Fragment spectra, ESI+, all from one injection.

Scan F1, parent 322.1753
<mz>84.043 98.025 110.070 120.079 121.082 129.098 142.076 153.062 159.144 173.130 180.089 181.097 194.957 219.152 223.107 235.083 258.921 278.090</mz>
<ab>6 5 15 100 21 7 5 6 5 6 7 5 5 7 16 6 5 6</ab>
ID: Ion C16H24N3O4+, likely [M+H]+ of C16H23N3O4; structure open. It comes off at 87 s.

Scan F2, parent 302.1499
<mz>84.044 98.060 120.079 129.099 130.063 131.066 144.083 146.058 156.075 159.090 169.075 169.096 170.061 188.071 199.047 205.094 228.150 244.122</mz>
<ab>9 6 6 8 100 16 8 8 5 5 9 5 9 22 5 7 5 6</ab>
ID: Fragment formulas: 188.071 C11H10NO2+, 130.063 C9H8N+. Ion C16H20N3O3+, likely [M+H]+ of C16H19N3O3; structure open. It comes off at 143 s.
Chance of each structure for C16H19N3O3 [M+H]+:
  prolyltryptophan, O=C(O)C(Cc1c[nH]c2ccccc12)NC(=O)C1CCCN1 (0.14)
  something else (0.86)

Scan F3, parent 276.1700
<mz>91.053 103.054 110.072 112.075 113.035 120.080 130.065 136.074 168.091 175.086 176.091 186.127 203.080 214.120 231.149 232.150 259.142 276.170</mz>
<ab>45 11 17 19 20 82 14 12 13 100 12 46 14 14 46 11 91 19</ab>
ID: The ion is C15H22N3O2+. It comes off at 46 s.
Chance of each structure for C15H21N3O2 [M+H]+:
  3-(4-aminobutyl)-6-benzylpiperazine-2,5-dione, NCCCCC1NC(=O)C(Cc2ccccc2)NC1=O (0.41)
  something else (0.59)

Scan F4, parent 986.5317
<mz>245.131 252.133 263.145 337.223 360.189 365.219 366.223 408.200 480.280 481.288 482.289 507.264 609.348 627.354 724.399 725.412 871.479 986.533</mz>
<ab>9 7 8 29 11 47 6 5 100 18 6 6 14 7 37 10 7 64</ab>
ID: Ion C51H72N9O11+, likely [M+H]+ of C51H71N9O11; structure open. It comes off at 307 s.
Chance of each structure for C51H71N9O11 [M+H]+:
  CCC(C)C(NC(=O)C1CCCN1C(=O)CNC(=O)C1CCCN1C(=O)C(Cc1ccccc1)NC(=O)C1CCCN1C(=O)C(Cc1ccc(O)cc1)NC(=O)C(N)C(C)C)C(=O)N1CCCC1C(=O)O (0.52)
  CC(C)CC(NC(=O)C1CCCN1C(=O)CNC(=O)C1CCCN1C(=O)C(Cc1ccccc1)NC(=O)C1CCCN1C(=O)C(Cc1ccc(O)cc1)NC(=O)C(N)C(C)C)C(=O)N1CCCC1C(=O)O (in silico) (0.03)
  something else (0.45)

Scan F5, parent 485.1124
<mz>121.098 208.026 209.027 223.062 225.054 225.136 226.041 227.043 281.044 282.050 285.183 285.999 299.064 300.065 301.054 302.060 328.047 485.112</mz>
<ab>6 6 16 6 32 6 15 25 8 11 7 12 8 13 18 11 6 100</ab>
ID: The ion is C23H21F3N2NaO3S+. Another ion of the same compound would help confirm this. It comes off at 389 s.

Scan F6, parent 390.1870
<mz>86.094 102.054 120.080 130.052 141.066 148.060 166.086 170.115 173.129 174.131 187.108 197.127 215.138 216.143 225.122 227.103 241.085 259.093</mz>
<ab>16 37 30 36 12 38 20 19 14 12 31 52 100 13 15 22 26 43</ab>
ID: Ion C16H28N3O8+, likely [M+H]+ of C16H27N3O8; structure open. It comes off at 38 s.
Chance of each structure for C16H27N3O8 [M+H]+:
  Leu-Glu-Glu, CC(C)CC(N)C(=O)NC(CCC(=O)O)C(=O)NC(CCC(=O)O)C(=O)O (0.07)
  Ile-Glu-Glu, CCC(C)C(N)C(=O)NC(CCC(=O)O)C(=O)NC(CCC(=O)O)C(=O)O (0.05)
  something else (0.88)

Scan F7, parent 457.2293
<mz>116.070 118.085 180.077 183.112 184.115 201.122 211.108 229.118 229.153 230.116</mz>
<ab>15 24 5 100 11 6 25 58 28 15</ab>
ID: The ion is C20H33N4O8+. Class: Carboxylic acids and derivatives. Another ion of the same compound would help confirm this. It comes off at 59 s.

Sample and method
Sample origin: Staphylococcus aureus
Instrument: impact
Time: 2.0 h
Strain: LAC
Medium: RPMI + 10% LB
Method: positive polarity, MS2
Data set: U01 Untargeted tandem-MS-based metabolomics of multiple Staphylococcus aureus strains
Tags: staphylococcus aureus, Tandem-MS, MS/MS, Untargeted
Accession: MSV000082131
